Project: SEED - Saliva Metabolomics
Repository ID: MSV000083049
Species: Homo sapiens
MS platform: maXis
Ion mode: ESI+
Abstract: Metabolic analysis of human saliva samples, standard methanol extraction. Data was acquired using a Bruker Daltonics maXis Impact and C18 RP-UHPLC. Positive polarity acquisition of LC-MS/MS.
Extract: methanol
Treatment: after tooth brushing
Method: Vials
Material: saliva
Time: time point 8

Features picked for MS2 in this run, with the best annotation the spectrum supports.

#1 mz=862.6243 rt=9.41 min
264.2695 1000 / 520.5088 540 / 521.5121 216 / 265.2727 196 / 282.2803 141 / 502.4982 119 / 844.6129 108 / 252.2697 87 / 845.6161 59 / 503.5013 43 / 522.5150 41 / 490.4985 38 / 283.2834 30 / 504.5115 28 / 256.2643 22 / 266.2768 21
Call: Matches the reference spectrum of Hex2Cer 18:1;O2/16:0: C46H87NO13, ion [M+H]+.
Peak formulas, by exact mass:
844.6129: C46H86NO12+ (H2O lost)
520.5088: C34H66NO2+
502.4982: C34H64NO+
490.4985: C33H64NO+
282.2803: C18H36NO+
264.2695: C18H34N+
256.2643: C16H34NO+
252.2697: C17H34N+

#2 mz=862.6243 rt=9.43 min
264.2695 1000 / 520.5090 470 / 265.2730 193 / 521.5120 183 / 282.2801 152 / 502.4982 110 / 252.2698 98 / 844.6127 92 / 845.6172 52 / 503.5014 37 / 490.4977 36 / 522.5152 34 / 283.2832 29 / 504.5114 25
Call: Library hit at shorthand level: Hex2Cer 18:1;O2/16:0 | C46H87NO13 | [M+H]+.
Peak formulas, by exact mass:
844.6127: C46H86NO12+ (H2O lost)
520.5090: C34H66NO2+
502.4982: C34H64NO+
490.4977: C33H64NO+
282.2801: C18H36NO+
264.2695: C18H34N+
252.2698: C17H34N+

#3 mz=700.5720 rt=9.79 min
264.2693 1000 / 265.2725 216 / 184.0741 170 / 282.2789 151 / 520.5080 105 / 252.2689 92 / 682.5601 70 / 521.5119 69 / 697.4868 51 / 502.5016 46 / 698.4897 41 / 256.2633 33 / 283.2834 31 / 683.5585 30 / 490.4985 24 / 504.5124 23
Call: Fragments are those of a hexosylceramide. Mass fits HexCer 18:1;O2/16:0, C40H77NO8, as [M+H]+.
Peak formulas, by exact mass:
682.5601: C40H76NO7+ (H2O lost)
521.5119: C38H65+
520.5080: C34H66NO2+
502.5016: C34H64NO+
282.2789: C18H36NO+
264.2693: C18H34N+
252.2689: C17H34N+

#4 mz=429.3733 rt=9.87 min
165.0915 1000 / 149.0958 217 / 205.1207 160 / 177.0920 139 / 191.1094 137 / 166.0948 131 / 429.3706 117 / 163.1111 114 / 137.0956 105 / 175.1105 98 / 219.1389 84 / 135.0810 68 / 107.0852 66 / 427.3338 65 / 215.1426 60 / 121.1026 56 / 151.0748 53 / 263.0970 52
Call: Ion formula C29H49O2+; adduct and structure open. Estimated probability 0.98.
Peak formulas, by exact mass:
429.3706: C29H49O2+ precursor
219.1389: C14H19O2+
215.1426: C15H19O+
177.0920: C11H13O2+
165.0915: C10H13O2+
151.0748: C9H11O2+
149.0958: C10H13O+
137.0956: C9H13O+
135.0810: C9H11O+
107.0852: C8H11+
Chance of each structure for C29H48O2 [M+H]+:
26% Cc1c(C)c2c(c(C)c1O)CCC(C)(C=CCC(C)CCCC(C)CCCC(C)C)O2
74% none of these

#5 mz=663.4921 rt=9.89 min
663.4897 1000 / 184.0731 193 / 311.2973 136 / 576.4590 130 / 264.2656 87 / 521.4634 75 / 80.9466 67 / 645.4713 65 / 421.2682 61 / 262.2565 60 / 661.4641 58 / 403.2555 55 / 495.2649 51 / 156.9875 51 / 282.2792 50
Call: No confident match or formula.

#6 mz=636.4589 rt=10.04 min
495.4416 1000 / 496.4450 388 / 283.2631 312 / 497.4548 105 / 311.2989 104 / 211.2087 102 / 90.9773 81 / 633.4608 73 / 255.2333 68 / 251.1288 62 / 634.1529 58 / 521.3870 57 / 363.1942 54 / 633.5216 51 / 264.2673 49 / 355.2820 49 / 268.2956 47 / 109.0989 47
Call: Lipid: PE 28:0 (C33H66NO8P, [M+H]+). Sum composition; the individual chains are not resolved.
Peak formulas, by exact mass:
497.4548: C31H61O4+
495.4416: C31H59O4+
363.1942: C17H32O6P+
283.2631: C18H35O2+
255.2333: C16H31O2+
251.1288: C14H19O4+

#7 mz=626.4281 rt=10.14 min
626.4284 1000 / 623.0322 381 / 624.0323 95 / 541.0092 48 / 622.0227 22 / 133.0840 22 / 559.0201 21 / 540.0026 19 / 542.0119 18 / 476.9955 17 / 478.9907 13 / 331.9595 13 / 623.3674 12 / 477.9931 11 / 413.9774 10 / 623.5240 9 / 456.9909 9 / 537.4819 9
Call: No confident match or formula.

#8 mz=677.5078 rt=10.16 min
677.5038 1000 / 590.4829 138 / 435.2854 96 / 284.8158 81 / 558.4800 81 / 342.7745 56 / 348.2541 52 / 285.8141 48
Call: No confident match or formula.

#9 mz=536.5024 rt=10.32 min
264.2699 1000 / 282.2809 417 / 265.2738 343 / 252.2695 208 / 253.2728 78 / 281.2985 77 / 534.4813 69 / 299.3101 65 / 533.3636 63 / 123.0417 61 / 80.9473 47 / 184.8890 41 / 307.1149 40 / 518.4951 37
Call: Fragments are those of a ceramide. Mass fits Cer 18:1;O2/16:1, C34H65NO3, as [M+H]+.
Peak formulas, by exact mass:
282.2809: C18H36NO+
264.2699: C18H34N+
252.2695: C17H34N+

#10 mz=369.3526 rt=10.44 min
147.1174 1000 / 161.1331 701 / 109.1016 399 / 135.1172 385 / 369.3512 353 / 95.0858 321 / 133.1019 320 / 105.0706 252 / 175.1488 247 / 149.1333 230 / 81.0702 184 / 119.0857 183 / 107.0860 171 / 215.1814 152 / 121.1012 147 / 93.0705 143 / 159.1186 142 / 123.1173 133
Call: Ion formula C27H45+; adduct and structure open. Estimated probability 1.00.
Peak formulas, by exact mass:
369.3512: C27H45+ precursor
175.1488: C13H19+
161.1331: C12H17+
149.1333: C11H17+
147.1174: C11H15+
135.1172: C10H15+
133.1019: C10H13+
123.1173: C9H15+
121.1012: C9H13+
119.0857: C9H11+
109.1016: C8H13+
107.0860: C8H11+
105.0706: C8H9+
95.0858: C7H11+
93.0705: C7H9+
81.0702: C6H9+

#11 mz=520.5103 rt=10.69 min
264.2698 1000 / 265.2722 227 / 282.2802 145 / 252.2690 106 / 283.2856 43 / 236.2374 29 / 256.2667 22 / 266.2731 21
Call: Level 3: Cer 18:1;O2/16:0 | C34H67NO3 | [M+H-H2O]+.
Peak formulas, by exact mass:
282.2802: C18H36NO+
264.2698: C18H34N+
252.2690: C17H34N+

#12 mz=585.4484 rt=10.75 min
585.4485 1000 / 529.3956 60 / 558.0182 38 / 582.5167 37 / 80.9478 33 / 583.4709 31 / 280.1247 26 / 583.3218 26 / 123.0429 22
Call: No annotation.

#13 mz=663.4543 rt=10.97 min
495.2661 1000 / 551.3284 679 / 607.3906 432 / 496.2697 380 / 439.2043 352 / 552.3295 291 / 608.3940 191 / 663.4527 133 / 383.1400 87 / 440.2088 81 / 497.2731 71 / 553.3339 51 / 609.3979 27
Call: [M+H]+, C42H63O4P, CC(C)(C)c1ccc(OP(=O)(Oc2ccc(C(C)(C)C)cc2C(C)(C)C)Oc2ccc(C(C)(C)C)cc2C(C)(C)C)c(C(C)(C)C)c1, Tris(2,4-di-tert-butylphenyl)phosphate [level 2].
Peak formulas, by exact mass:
663.4527: C42H64O4P+ precursor
607.3906: C38H56O4P+ (C4H8 lost)
551.3284: C34H48O4P+
495.2661: C30H40O4P+
439.2043: C26H32O4P+
383.1400: C22H24O4P+
